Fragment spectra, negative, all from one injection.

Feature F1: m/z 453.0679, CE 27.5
strong (>30%): 247.0248 [C12H7O6-] 409.0778 [C18H17O11- (CO2 lost)] 246.0171
medium (5-30%): 217.0143 190.0273 [C10H6O4-•] 218.0223 [C11H6O5-•] 125.0246 [C6H5O3-] 169.0143 [C7H5O5-] 123.0090 300.9989 391.0305 [C17H11O11- (C2H6O2 lost)] 124.0169 191.0348 [C10H7O4-] 248.0285 410.0808 275.0193 [C13H7O7-]
weak (<5%): 219.0293 [C11H7O5-] 95.0142 [C5H3O2-] 189.0192 203.0350 229.0139 147.0450 173.0241 175.0403 107.0140
ID: Likely formula C19H18O13 ([M-H]-, ion C19H17O13-).

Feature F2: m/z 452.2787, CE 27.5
strong (>30%): 255.2330 [C16H31O2-]
medium (5-30%): 452.2783 [precursor] 78.9591 [O3P-] 196.0381 [C5H11NO5P-] 256.2366
weak (<5%): 140.0120 [C2H7NO4P-] 214.0487
ID: Fragments are those of a lysophosphatidylethanolamine. Mass fits LPE 16:0, C21H44NO7P, as [M-H]-. Branching and the place of the chain on the backbone are not determined.

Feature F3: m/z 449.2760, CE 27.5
strong (>30%): 449.2760 [precursor] 287.2231 [C16H31O4-]
medium (5-30%): 59.0139 [C2H3O2-] 71.0139 [C3H3O2-] 101.0246 [C4H5O3-] 297.0043
weak (<5%): 85.0296 [C4H5O2-] 87.0089 [C3H3O3-] 113.0247 [C5H5O3-] 298.0110 288.2265 269.2116 [C16H29O3-] 341.0667 83.0142 [C4H3O2-] 73.0296 [C3H5O2-] 89.0246 [C3H5O3-] 163.0764 [C10H11O2-] 96.9601 351.1077 55.0187 [C3H3O-] 431.2643 [C22H39O8- (H2O lost)] 127.1131 191.0565 111.0088 99.0088 405.1176 57.0345 93.0347 113.0972 125.0245 333.1711 119.0348 173.0457 270.0167 95.0137 161.0453
ID: Likely formula C22H42O9 ([M-H]-, ion C22H41O9-).
Chance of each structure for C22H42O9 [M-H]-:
- O=C(O)CCCCCCCCCCCCCC(O)COC1OC(CO)C(O)C(O)C1O (in silico), p=5%
- O=C(O)CCCCCCCCC(O)CCCCCCOC1OC(CO)C(O)C(O)C1O (in silico), p=3%
- O=C(O)CCCCCCC(O)CCCCCCCCOC1OC(CO)C(O)C(O)C1O (in silico), p=3%
- O=C(O)CCCCCCCC(O)CCCCCCCOC1OC(CO)C(O)C(O)C1O (in silico), p=3%
- none of these, p=86%

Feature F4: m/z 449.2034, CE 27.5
strong (>30%): 183.1028 [C10H15O3-] 59.0139 [C2H3O2-] 71.0139 [C3H3O2-] 89.0246 [C3H5O3-]
medium (5-30%): 101.0245 [C4H5O3-] 139.1131 [C9H15O-] 283.1035 [C10H19O9-] 113.0246 [C5H5O3-] 119.0351 [C4H7O4-] 161.0457 [C6H9O5-] 85.0295 [C4H5O2-] 69.0346 [C4H5O-] 179.0562 [C6H11O6-] 73.0296 [C3H5O2-] 57.0346 [C3H5O-] 389.2194 121.0508 [C4H9O4-] 301.9982 265.0928 [C10H17O8-]
weak (<5%): 184.1061 300.9964 143.0352 390.0980 95.0139 83.0140 287.0925 125.0243 303.0041 71.0501 87.0087 87.0451 287.1857 299.9920 78.9591 55.0188
ID: Ion formula C20H33O11-; adduct and structure open.

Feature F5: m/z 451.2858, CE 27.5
strong (>30%): 451.2855 [precursor]
medium (5-30%): 335.2017 [C23H27O2-] 392.2728 [C27H36O2-•]
weak (<5%): 201.0921 [C13H13O2-] 189.0925 [C12H13O2-] 377.2488 [C26H33O2- (C3H6O2 lost)] 322.1945 [C22H26O2-•] 301.2180 [C20H29O2-] 407.2954 [C28H39O2- (CO2 lost)] 321.1853 [C22H25O2-] 391.2646 [C27H35O2- (C2H4O2 lost)] 336.2091 163.1131 [C11H15O-] 307.1703 [C21H23O2-] 378.2540 162.0203 321.0793 128.0105 164.0477
ID: Ion formula C29H39O4-; adduct and structure open.

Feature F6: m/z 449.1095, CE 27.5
strong (>30%): 389.0880 [C19H17O9- (C2H4O2 lost)] 287.0925 [C16H15O5-] 214.0273 390.0948 [C19H18O9-•] 243.0664 [C14H11O4-] 59.0138 [C2H3O2-]
medium (5-30%): 189.0194 259.9966 215.0718 [C13H11O3-] 331.0832 [C17H15O7-] 449.1130 [precursor] 71.0139 [C3H3O2-] 89.0246 [C3H5O3-] 318.1103
weak (<5%): 373.0939 [C19H17O8- (C2H4O3 lost)] 288.0961 300.0262 272.0330 213.0207 215.0312 151.0037 220.0014 101.0247 169.0147 287.0587 274.0851 113.0248 176.0117 185.0246 389.2195 300.9982 391.0279 244.0693 391.0980 135.0454 268.0016
ID: Ion formula C21H21O11-; adduct and structure open.

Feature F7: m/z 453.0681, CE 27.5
strong (>30%): 247.0249 [C12H7O6-]
medium (5-30%): 246.0170 409.0778 [C18H17O11- (CO2 lost)] 248.0284 191.0353 [C10H7O4-]
weak (<5%): 218.0222 169.0144 [C7H5O5-] 217.0144 190.0272 125.0264 219.0296 124.0184
ID: Likely formula C19H18O13 ([M-H]-, ion C19H17O13-).

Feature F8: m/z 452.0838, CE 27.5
strong (>30%): 138.0199 [C6H4NO3-] 313.0569 [C13H13O9-] 169.0144 [C7H5O5-] 125.0246 [C6H5O3-]
medium (5-30%): 452.0829 [precursor] 108.0219 [C6H4O2-•] 123.0089 83.0503 [C5H7O-]
weak (<5%): 124.0168 107.0141 151.0040 314.0601 71.0138 81.0346 59.0139 225.1615 139.0235 168.0061
ID: Ion formula C19H18NO12-; adduct and structure open.

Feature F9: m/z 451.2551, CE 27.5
strong (>30%): 59.0138 [C2H3O2-]
medium (5-30%): 391.2343 [C19H35O8- (C2H4O2 lost)] 71.0139 [C3H3O2-] 89.0245 [C3H5O3-] 101.0245 [C4H5O3-] 169.0143 [C7H5O5-] 125.0248 [C6H5O3-] 119.0350 [C4H7O4-] 113.0247 [C5H5O3-] 161.0457 [C6H9O5-] 137.0245 [C7H5O3-] 313.0565 123.0090
weak (<5%): 124.0170 179.0553 85.0294 [C4H5O2-] 93.0345 151.0037 73.0295
ID: Ion formula C21H39O10-; adduct and structure open.

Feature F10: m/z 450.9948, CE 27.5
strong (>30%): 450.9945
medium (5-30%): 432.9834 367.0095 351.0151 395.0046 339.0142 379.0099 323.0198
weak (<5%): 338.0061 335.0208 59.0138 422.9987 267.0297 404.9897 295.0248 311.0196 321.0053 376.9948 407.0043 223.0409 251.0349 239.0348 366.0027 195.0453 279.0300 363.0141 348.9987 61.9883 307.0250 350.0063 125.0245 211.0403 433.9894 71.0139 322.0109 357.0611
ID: Ion formula C21H7O12-; adduct and structure open.

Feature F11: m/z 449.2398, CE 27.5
strong (>30%): 59.0139 [C2H3O2-]
medium (5-30%): 89.0246 [C3H5O3-] 71.0139 [C3H3O2-] 389.2190 [C19H33O8- (C2H4O2 lost)] 101.0246 [C4H5O3-] 359.2080 [C18H31O7- (C3H6O3 lost)] 119.0353 [C4H7O4-] 113.0247 [C5H5O3-] 179.0565 [C6H11O6-] 390.0954 287.0930
weak (<5%): 389.0879 161.0458 [C6H9O5-] 155.1083 [C9H15O2-] 243.0660 [C14H11O4-] 287.0548 343.0828 116.9289 73.0295 151.0039 85.0295 153.0922 214.0281 169.0143 301.9989 135.0453 118.9269 300.9963 125.0247 209.1546 143.0348 259.9962
ID: Likely formula C19H34O8 ([M+CH3COO]-, ion C21H37O10-).

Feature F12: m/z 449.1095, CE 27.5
strong (>30%): 389.0881 [C19H17O9- (C2H4O2 lost)] 287.0927 [C16H15O5-] 214.0274 390.0951 [C19H18O9-•] 243.0665 [C14H11O4-]
medium (5-30%): 59.0139 [C2H3O2-] 189.0195 215.0709 [C13H11O3-] 259.9961 449.1139 [precursor] 331.0822 [C17H15O7-]
weak (<5%): 213.0195 373.0955 288.0963 272.0329 89.0247 71.0138 318.1113 300.0278 215.0308 101.0246 185.0241 169.0144 300.9973 274.0863 259.0979 116.9287 261.0040 220.0014 225.0567 244.0701 247.0975 302.0009 391.0999 113.0245 341.0671
ID: Ion formula C21H21O11-; adduct and structure open.

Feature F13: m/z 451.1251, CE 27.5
strong (>30%): 451.1250 [precursor] 169.0143 [C7H5O5-] 125.0246 [C6H5O3-]
medium (5-30%): 137.0609 [C8H9O2-] 123.0090 313.0565 [C13H13O9-] 124.0168 [C6H4O3-•] 151.0038 107.0139
weak (<5%): 59.0138 [C2H3O2-] 71.0139 [C3H3O2-] 168.0065 141.0196 [C6H5O4-] 95.0139 [C5H3O2-] 119.0502 [C8H7O-] 101.0246 [C4H5O3-] 113.0243 139.0036 79.0191 106.0426 140.0116 85.0295 170.0179 111.0088 126.0280 211.0253 83.0139 89.0245
ID: Ion formula C21H23O11-; adduct and structure open.

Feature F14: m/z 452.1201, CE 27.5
strong (>30%): 452.1201 [precursor] 138.0562 [C7H8NO2-] 169.0144 [C7H5O5-] 125.0246 [C6H5O3-]
medium (5-30%): 123.0089 151.0040 124.0169 [C6H4O3-•] 313.0568 [C13H13O9-] 107.0139 59.0138 [C2H3O2-]
weak (<5%): 71.0140 [C3H3O2-] 139.0037 123.0328 140.0116 141.0193 [C6H5O4-] 89.0245 [C3H5O3-] 95.0139 [C5H3O2-] 300.9985 168.0065 211.0250 [C9H7O6-] 247.0253 [C12H7O6-] 275.0206 [C13H7O7-] 85.0294 [C4H5O2-] 111.0089 [C5H3O3-] 101.0245 [C4H5O3-] 139.0596 273.0037 217.0144 97.0297 170.0186 137.0247 119.0352 191.0356 69.0344 73.0295 79.0190
ID: Likely formula C20H23NO11 ([M-H]-, ion C20H22NO11-). Likely class: Organooxygen compounds.

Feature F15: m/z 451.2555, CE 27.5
strong (>30%): 59.0139 [C2H3O2-] 71.0139 [C3H3O2-] 89.0246 [C3H5O3-] 451.2554 [precursor] 101.0245 [C4H5O3-] 289.2023 [C15H29O5-]
medium (5-30%): 119.0352 [C4H7O4-] 73.0295 [C3H5O2-] 113.0246 [C5H5O3-] 179.0563 [C6H11O6-] 85.0296 [C4H5O2-] 169.0144 [C7H5O5-] 125.0246 [C6H5O3-] 161.0456 [C6H9O5-] 83.0139 [C4H3O2-] 143.0354 [C6H7O4-]
weak (<5%): 95.0140 [C5H3O2-] 151.0038 123.0088 103.0403 149.0456 124.0166 138.0562 99.0088 55.0188 290.2067 150.0323 87.0091 147.1182 131.0352 60.0172 57.0346 72.9932
ID: Likely formula C21H40O10 ([M-H]-, ion C21H39O10-).

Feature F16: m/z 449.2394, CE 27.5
strong (>30%): 59.0138 [C2H3O2-]
medium (5-30%): 161.0455 [C6H9O5-] 71.0139 [C3H3O2-] 389.2184 [C19H33O8- (C2H4O2 lost)] 227.1656 [C13H23O3-] 101.0246 [C4H5O3-]
weak (<5%): 155.1080 113.0247 85.0296 73.0296 89.0247
ID: Ion formula C21H37O10-; adduct and structure open.
Chance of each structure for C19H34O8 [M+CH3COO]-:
- 7-Megastigmene-3,6,9-triol 9-glucoside, CC(C=CC1(O)C(C)CC(O)CC1(C)C)OC1OC(CO)C(O)C(O)C1O, p=9%
- Rehmaionoside B, CC(O)C=CC1(O)C(C)(C)CCCC1(C)OC1OC(CO)C(O)C(O)C1O, p=4%
- none of these, p=87%

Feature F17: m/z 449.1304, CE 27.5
strong (>30%): 449.1307 [precursor]
medium (5-30%): 169.0144 [C7H5O5-] 125.0247 [C6H5O3-] 123.0090 151.0038 124.0169 [C6H4O3-•] 59.0138 [C2H3O2-]
weak (<5%): 107.0140 271.0469 [C11H11O8-] 71.0140 [C3H3O2-] 168.0070 [C7H4O5-•] 211.0255 [C9H7O6-] 101.0245 [C4H5O3-] 89.0244 [C3H5O3-] 313.0561 [C13H13O9-] 141.0196 [C6H5O4-] 95.0140 [C5H3O2-] 139.0040 85.0298 [C4H5O2-] 140.0118 79.0191 [C5H3O-] 111.0089 [C5H3O3-] 113.0248 [C5H5O3-] 135.0665 [C5H11O4-] 119.0348 [C4H7O4-] 97.0295 [C5H5O2-] 170.0177 73.0295 153.0193 67.0190 126.0279 214.9991 65.0033 83.0140 87.0449 117.0553
ID: Ion formula C18H25O13-; adduct and structure open.

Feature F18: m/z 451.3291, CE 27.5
strong (>30%): 451.3290 [precursor] 83.0503 [C5H7O-]
medium (5-30%): 225.1609 [C12H21N2O2-] 81.0346 [C5H5O-] 433.3187 [C24H41N4O3- (H2O lost)] 333.2299 [C18H29N4O2-] 224.1769 [C12H22N3O-]
weak (<5%): 125.0722 [C6H9N2O-] 207.1504 [C12H19N2O-] 324.2658 [C18H34N3O2-] 143.0827 [C6H11N2O2-] 242.1872 [C12H24N3O2-] 351.2411 [C18H31N4O3-] 107.0615 367.2713 108.0456 59.0138 226.1642 434.3233 84.0537 82.0661
ID: Ion formula C24H43N4O4-; adduct and structure open. Likely class: Lactams.

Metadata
Source given for the study: Stachyurus yunnanensis
Acquired on: Q Exactive
Project: Reference metabolome of Stachyurus yunnanensis, several tissues, redundant spectra removed
